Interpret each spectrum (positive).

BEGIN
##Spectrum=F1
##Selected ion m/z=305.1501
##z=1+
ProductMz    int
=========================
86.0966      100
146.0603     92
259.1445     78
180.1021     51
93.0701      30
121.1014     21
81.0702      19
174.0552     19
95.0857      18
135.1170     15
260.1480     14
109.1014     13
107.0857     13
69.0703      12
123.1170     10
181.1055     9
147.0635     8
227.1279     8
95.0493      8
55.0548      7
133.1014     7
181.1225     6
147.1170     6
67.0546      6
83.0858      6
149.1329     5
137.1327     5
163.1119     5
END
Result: Likely formula C16H20N2O4 ([M+H]+, ion C16H21N2O4+). Estimated probability 0.96. Elutes at 3.2 min.
Candidates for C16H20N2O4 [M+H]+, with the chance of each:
  CCC(C)C(NC(=O)CC1C(=O)Nc2ccccc21)C(=O)O (in silico): 12%
  none of these: 88%
Annotated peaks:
  259.1445 C15H19N2O2+ (CH2O2 lost)
  227.1279 C12H19O4+ (C4H2N2 lost)
  181.1225 C11H17O2+
  180.1021 C10H14NO2+
  174.0552 C10H8NO2+
  163.1119 C11H15O+
  149.1329 C11H17+
  147.1170 C11H15+
  146.0603 C9H8NO+
  137.1327 C10H17+
  135.1170 C10H15+
  133.1014 C10H13+
  123.1170 C9H15+
  121.1014 C9H13+
  109.1014 C8H13+
  107.0857 C8H11+
  95.0857 C7H11+
  95.0493 C6H7O+
  93.0701 C7H9+
  86.0966 C5H12N+
  83.0858 C6H11+
  81.0702 C6H9+
  69.0703 C5H9+
  67.0546 C5H7+
  55.0548 C4H7+

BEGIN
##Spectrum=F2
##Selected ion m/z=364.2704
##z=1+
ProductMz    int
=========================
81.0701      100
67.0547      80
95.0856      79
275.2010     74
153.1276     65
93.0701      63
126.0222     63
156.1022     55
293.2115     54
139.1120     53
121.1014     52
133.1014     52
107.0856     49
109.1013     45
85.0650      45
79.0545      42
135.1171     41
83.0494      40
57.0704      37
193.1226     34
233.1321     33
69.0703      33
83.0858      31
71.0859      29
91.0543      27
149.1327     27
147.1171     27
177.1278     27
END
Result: Composition C18H38NO6+; not identified further. Estimated probability 1.00. Elutes at 3.2 min.
Annotated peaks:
  293.2115 C18H29O3+ (H9NO3 lost)
  275.2010 C18H27O2+ (H11NO4 lost)
  193.1226 C12H17O2+
  177.1278 C12H17O+
  156.1022 C8H14NO2+
  153.1276 C10H17O+
  149.1327 C11H17+
  147.1171 C11H15+
  139.1120 C9H15O+
  135.1171 C10H15+
  133.1014 C10H13+
  121.1014 C9H13+
  109.1013 C8H13+
  107.0856 C8H11+
  95.0856 C7H11+
  93.0701 C7H9+
  91.0543 C7H7+
  85.0650 C5H9O+
  83.0858 C6H11+
  83.0494 C5H7O+
  81.0701 C6H9+
  79.0545 C6H7+
  71.0859 C5H11+
  69.0703 C5H9+
  67.0547 C5H7+
  57.0704 C4H9+

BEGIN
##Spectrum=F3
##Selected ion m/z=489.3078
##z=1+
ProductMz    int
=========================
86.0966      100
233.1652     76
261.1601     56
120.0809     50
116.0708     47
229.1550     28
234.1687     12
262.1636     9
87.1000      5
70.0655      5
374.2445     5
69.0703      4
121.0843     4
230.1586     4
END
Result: Likely formula C26H40N4O5 ([M+H]+, ion C26H41N4O5+). Estimated probability 0.99. Elutes at 3.2 min.
Candidates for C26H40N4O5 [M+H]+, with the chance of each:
  CCC(C)C(N)C(=O)NC(Cc1ccccc1)C(=O)NC(C(=O)N1CCCC1C(=O)O)C(C)CC (in silico): 9%
  CCC(C)C(N)C(=O)NC(Cc1ccccc1)C(=O)NC(CC(C)C)C(=O)N1CCCC1C(=O)O (in silico): 3%
  CCC(C)C(NC(=O)C(Cc1ccccc1)NC(=O)C(N)CC(C)C)C(=O)N1CCCC1C(=O)O (in silico): 3%
  none of these: 85%
Annotated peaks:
  374.2445 C21H32N3O3+
  261.1601 C15H21N2O2+
  233.1652 C14H21N2O+
  229.1550 C11H21N2O3+
  120.0809 C8H10N+
  116.0708 C5H10NO2+
  86.0966 C5H12N+
  70.0655 C4H8N+
  69.0703 C5H9+

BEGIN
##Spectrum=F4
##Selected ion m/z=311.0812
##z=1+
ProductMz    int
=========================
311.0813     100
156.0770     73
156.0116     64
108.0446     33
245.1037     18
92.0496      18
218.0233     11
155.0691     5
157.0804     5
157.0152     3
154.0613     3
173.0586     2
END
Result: C12H14N4O4S, seen as [M+H]+. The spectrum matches Sulfadimethoxine, COc1cc(NS(=O)(=O)c2ccc(N)cc2)nc(OC)n1 (MSI level 2). The spectrum does not separate it from Sulfadoxine (COc1ncnc(NS(=O)(=O)c2ccc(N)cc2)c1OC). Elutes at 3.3 min.
Annotated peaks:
  311.0813 C12H15N4O4S+ precursor
  245.1037 C12H13N4O2+ (H2O2S lost)
  218.0233 C6H8N3O4S+ (C6H7N lost)
  156.0770 C6H10N3O2+
  156.0116 C6H6NO2S+
  154.0613 C6H8N3O2+
  108.0446 C6H6NO+
  92.0496 C6H6N+

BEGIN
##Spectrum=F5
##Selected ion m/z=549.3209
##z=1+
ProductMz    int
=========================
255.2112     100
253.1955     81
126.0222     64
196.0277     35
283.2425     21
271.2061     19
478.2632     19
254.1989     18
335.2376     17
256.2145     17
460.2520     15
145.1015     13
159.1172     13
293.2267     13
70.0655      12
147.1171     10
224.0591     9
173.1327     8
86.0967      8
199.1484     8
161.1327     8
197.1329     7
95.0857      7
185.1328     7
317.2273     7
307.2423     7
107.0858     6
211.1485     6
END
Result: Likely formula C26H45NO8S ([M+NH4]+, ion C26H49N2O8S+). Estimated probability 0.99. Elutes at 3.3 min.
Annotated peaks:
  478.2632 C26H40NO5S+ (H9NO3 lost)
  460.2520 C26H38NO4S+ (H11NO4 lost)
  283.2425 C21H31+
  271.2061 C19H27O+
  255.2112 C19H27+
  253.1955 C19H25+
  224.0591 C7H14NO5S+
  211.1485 C16H19+
  199.1484 C15H19+
  197.1329 C15H17+
  196.0277 C5H10NO5S+
  185.1328 C14H17+
  173.1327 C13H17+
  161.1327 C12H17+
  159.1172 C12H15+
  147.1171 C11H15+
  145.1015 C11H13+
  126.0222 C2H8NO3S+
  107.0858 C8H11+
  95.0857 C7H11+
  86.0967 C5H12N+
  70.0655 C4H8N+

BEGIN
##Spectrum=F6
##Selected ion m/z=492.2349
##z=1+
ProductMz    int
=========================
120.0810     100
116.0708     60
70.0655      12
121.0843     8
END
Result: Composition C24H34N3O8+; not identified further. Estimated probability 0.99. Elutes at 3.3 min.
Annotated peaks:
  120.0810 C8H10N+
  116.0708 C5H10NO2+
  70.0655 C4H8N+

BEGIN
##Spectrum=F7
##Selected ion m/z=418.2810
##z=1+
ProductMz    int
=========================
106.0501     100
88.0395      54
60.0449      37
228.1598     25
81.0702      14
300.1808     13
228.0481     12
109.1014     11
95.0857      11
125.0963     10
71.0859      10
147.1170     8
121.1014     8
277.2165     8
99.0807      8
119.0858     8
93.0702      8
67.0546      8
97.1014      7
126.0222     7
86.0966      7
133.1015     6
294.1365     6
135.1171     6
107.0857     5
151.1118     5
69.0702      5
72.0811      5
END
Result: Likely formula C21H39NO7 ([M+H]+, ion C21H40NO7+). Estimated probability 0.96. Elutes at 3.3 min.
Annotated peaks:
  300.1808 C15H26NO5+
  277.2165 C18H29O2+
  228.1598 C12H22NO3+
  151.1118 C10H15O+
  147.1170 C11H15+
  135.1171 C10H15+
  133.1015 C10H13+
  125.0963 C8H13O+
  121.1014 C9H13+
  119.0858 C9H11+
  109.1014 C8H13+
  107.0857 C8H11+
  106.0501 C3H8NO3+
  99.0807 C6H11O+
  97.1014 C7H13+
  95.0857 C7H11+
  93.0702 C7H9+
  88.0395 C3H6NO2+
  86.0966 C5H12N+
  81.0702 C6H9+
  72.0811 C4H10N+
  71.0859 C5H11+
  69.0702 C5H9+
  67.0546 C5H7+
  60.0449 C2H6NO+

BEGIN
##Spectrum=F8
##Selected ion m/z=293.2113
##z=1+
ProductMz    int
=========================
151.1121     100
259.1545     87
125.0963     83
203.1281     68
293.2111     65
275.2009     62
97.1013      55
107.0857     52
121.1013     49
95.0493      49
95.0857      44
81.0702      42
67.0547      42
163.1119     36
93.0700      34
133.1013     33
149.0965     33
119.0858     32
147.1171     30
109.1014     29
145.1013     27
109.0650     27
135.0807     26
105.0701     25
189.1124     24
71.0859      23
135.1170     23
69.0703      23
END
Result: Composition C18H29O3+; not identified further. Estimated probability 1.00. Elutes at 3.3 min.
Annotated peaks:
  293.2111 C18H29O3+ precursor
  275.2009 C18H27O2+ (H2O lost)
  163.1119 C11H15O+
  151.1121 C10H15O+
  149.0965 C10H13O+
  147.1171 C11H15+
  145.1013 C11H13+
  135.1170 C10H15+
  135.0807 C9H11O+
  133.1013 C10H13+
  125.0963 C8H13O+
  121.1013 C9H13+
  119.0858 C9H11+
  109.1014 C8H13+
  109.0650 C7H9O+
  107.0857 C8H11+
  105.0701 C8H9+
  97.1013 C7H13+
  95.0857 C7H11+
  95.0493 C6H7O+
  93.0700 C7H9+
  81.0702 C6H9+
  71.0859 C5H11+
  69.0703 C5H9+
  67.0547 C5H7+

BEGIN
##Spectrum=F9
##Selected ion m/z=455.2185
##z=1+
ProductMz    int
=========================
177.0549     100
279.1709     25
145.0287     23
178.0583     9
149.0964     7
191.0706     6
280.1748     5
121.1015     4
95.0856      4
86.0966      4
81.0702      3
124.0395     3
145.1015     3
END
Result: Likely formula C25H30N2O6 ([M+H]+, ion C25H31N2O6+). Estimated probability 0.97. Elutes at 3.4 min.
Annotated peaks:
  279.1709 C15H23N2O3+
  191.0706 C11H11O3+
  177.0549 C10H9O3+
  149.0964 C10H13O+
  145.0287 C9H5O2+
  121.1015 C9H13+

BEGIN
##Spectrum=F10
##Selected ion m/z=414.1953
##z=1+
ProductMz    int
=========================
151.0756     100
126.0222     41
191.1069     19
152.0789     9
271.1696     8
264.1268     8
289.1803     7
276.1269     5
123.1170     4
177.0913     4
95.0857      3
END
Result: Likely formula C20H31NO6S ([M+H]+, ion C20H32NO6S+). Estimated probability 0.94. Elutes at 3.4 min.
Candidates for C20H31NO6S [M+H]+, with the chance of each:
  Cc1c(O)cc2c(c1C)OC(C)(CCCC(C)C(=O)NCCS(=O)(=O)O)CC2 (in silico): 23%
  none of these: 77%
Annotated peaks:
  289.1803 C18H25O3+
  276.1269 C12H22NO4S+
  271.1696 C18H23O2+
  264.1268 C11H22NO4S+
  191.1069 C12H15O2+
  151.0756 C9H11O2+
  126.0222 C2H8NO3S+
  123.1170 C9H15+

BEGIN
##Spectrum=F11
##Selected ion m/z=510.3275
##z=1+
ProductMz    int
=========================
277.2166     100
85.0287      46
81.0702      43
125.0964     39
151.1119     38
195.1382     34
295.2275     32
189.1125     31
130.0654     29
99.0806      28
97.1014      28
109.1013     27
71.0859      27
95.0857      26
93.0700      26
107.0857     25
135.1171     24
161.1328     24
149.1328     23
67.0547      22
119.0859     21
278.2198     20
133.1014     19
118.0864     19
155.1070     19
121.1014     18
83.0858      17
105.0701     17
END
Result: Composition C24H48NO10+; not identified further. Estimated probability 0.90. Elutes at 3.4 min.
Annotated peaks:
  277.2166 C18H29O2+
  195.1382 C12H19O2+
  189.1125 C9H17O4+
  161.1328 C12H17+
  155.1070 C9H15O2+
  151.1119 C10H15O+
  149.1328 C11H17+
  135.1171 C10H15+
  133.1014 C10H13+
  125.0964 C8H13O+
  121.1014 C9H13+
  119.0859 C9H11+
  109.1013 C8H13+
  107.0857 C8H11+
  105.0701 C8H9+
  99.0806 C6H11O+
  97.1014 C7H13+
  95.0857 C7H11+
  93.0700 C7H9+
  85.0287 C4H5O2+
  83.0858 C6H11+
  81.0702 C6H9+
  71.0859 C5H11+
  67.0547 C5H7+

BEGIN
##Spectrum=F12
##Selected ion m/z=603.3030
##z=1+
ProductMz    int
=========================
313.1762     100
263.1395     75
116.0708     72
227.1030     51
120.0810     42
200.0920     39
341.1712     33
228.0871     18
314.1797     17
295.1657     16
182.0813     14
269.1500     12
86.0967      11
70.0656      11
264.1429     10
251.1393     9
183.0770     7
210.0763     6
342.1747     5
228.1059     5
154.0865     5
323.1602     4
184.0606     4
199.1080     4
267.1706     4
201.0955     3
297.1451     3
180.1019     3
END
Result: Likely formula C30H42N4O9 ([M+H]+, ion C30H43N4O9+). Estimated probability 0.94. Elutes at 3.4 min.
Annotated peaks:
  341.1712 C16H25N2O6+
  323.1602 C16H23N2O5+
  313.1762 C15H25N2O5+
  295.1657 C15H23N2O4+
  269.1500 C13H21N2O4+
  263.1395 C14H19N2O3+
  251.1393 C13H19N2O3+
  228.0871 C10H14NO5+
  227.1030 C10H15N2O4+
  210.0763 C10H12NO4+
  200.0920 C9H14NO4+
  184.0606 C8H10NO4+
  183.0770 C8H11N2O3+
  182.0813 C9H12NO3+
  154.0865 C8H12NO2+
  120.0810 C8H10N+
  116.0708 C5H10NO2+
  86.0967 C5H12N+
  70.0656 C4H8N+

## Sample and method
Organism or sample type: Mus musculus
Instrument: Q Exactive
Method: C18 positive mode DDA Q Exactive
Material: feces
Dataset: Maternal Infant Mouse Antibiotics
MassIVE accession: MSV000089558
